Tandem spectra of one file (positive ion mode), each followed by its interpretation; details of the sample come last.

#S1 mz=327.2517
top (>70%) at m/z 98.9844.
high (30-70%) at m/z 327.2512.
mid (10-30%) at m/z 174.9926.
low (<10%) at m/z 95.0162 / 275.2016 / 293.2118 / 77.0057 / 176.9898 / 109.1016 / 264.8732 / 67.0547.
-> Not annotated. Retention time: 4.7 min.

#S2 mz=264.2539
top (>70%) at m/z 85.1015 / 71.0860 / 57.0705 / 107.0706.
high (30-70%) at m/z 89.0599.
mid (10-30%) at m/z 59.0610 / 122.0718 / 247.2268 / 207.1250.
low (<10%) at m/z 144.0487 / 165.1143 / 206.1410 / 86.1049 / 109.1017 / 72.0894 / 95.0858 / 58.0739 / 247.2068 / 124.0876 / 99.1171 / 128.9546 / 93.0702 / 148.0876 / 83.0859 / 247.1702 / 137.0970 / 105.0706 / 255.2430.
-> Ion C14H34NO3+, likely [M+NH4]+ of C14H30O3; structure open. Likely class: Organooxygen compounds. Retention time: 5.2 min.
Peak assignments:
m/z 57.0705 C4H9+
m/z 71.0860 C5H11+
m/z 85.1015 C6H13+
m/z 95.0858 C7H11+
m/z 107.0706 C4H11O3+
m/z 109.1017 C8H13+
m/z 247.2268 C14H31O3+ (NH3 lost)
Chance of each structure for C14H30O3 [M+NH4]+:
0.13 2-(2-decoxyethoxy)ethanol, CCCCCCCCCCOCCOCCO
0.10 2-[2-(7-methylnonoxy)ethoxy]ethanol, CCC(C)CCCCCCOCCOCCO
0.05 2-[2-(8-methylnonoxy)ethoxy]ethanol, CC(C)CCCCCCCOCCOCCO
0.03 2-[2-(3-methylnonoxy)ethoxy]ethanol, CCCCCCC(C)CCOCCOCCO
0.03 CC(C)CCCC(C)CCOCCOCCO (in silico)
0.66 none of these

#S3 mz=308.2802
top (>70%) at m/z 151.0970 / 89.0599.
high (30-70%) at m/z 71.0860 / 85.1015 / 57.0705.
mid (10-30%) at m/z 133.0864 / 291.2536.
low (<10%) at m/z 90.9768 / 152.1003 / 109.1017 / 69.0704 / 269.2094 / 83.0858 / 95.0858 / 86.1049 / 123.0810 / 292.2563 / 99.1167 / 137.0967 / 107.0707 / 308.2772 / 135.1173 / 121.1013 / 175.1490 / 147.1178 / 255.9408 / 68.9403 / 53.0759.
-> Ion C16H38NO4+, likely [M+NH4]+ of C16H34O4; structure open. Likely class: Organooxygen compounds. Retention time: 5.2 min.
Peak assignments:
m/z 57.0705 C4H9+
m/z 69.0704 C5H9+
m/z 71.0860 C5H11+
m/z 83.0858 C6H11+
m/z 85.1015 C6H13+
m/z 95.0858 C7H11+
m/z 99.1167 C7H15+
m/z 107.0707 C4H11O3+
m/z 109.1017 C8H13+
m/z 123.0810 C8H11O+
m/z 137.0967 C9H13O+
m/z 151.0970 C6H15O4+
m/z 291.2536 C16H35O4+ (NH3 lost)
m/z 308.2772 C16H38NO4+ (precursor)
Chance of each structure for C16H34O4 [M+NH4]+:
0.49 2-[2-(2-decoxyethoxy)ethoxy]ethanol, CCCCCCCCCCOCCOCCOCCO
0.14 2-[2-[2-(8-methylnonoxy)ethoxy]ethoxy]ethanol, CC(C)CCCCCCCOCCOCCOCCO
0.06 2-[2-[2-(3-methylnonoxy)ethoxy]ethoxy]ethanol, CCCCCCC(C)CCOCCOCCOCCO
0.04 2-[2-[2-(7-methylnonoxy)ethoxy]ethoxy]ethanol, CCC(C)CCCCCCOCCOCCOCCO
0.27 none of these

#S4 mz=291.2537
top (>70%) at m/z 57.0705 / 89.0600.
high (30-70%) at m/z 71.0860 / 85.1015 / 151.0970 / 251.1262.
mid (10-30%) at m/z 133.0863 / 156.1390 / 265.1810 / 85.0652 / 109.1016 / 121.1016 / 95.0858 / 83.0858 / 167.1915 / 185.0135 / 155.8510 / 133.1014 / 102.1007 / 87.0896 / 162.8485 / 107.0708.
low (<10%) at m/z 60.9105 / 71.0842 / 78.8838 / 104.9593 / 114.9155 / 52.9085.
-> Ion C16H35O4+, likely [M+H]+ of C16H34O4; structure open. Likely class: Organooxygen compounds. Retention time: 5.2 min.
Peak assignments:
m/z 57.0705 C4H9+
m/z 71.0860 C5H11+
m/z 83.0858 C6H11+
m/z 85.0652 C5H9O+
m/z 85.1015 C6H13+
m/z 95.0858 C7H11+
m/z 107.0708 C4H11O3+
m/z 109.1016 C8H13+
m/z 121.1016 C9H13+
m/z 133.1014 C10H13+
m/z 151.0970 C6H15O4+
Chance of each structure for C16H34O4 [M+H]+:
0.30 2-[2-(2-decoxyethoxy)ethoxy]ethanol, CCCCCCCCCCOCCOCCOCCO
0.04 2-[2-[2-(3-methylnonoxy)ethoxy]ethoxy]ethanol, CCCCCCC(C)CCOCCOCCOCCO
0.03 2-[2-[2-(7-methylnonoxy)ethoxy]ethoxy]ethanol, CCC(C)CCCCCCOCCOCCOCCO
0.63 none of these

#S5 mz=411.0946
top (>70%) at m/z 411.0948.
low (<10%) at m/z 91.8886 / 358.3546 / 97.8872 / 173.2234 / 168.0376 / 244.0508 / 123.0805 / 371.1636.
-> No confident match or formula. Retention time: 5.8 min.

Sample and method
Acquired on: Q Exactive
This injection: method: Q Exactive, C18 reverse phase, positive mode; run type: blank
Title: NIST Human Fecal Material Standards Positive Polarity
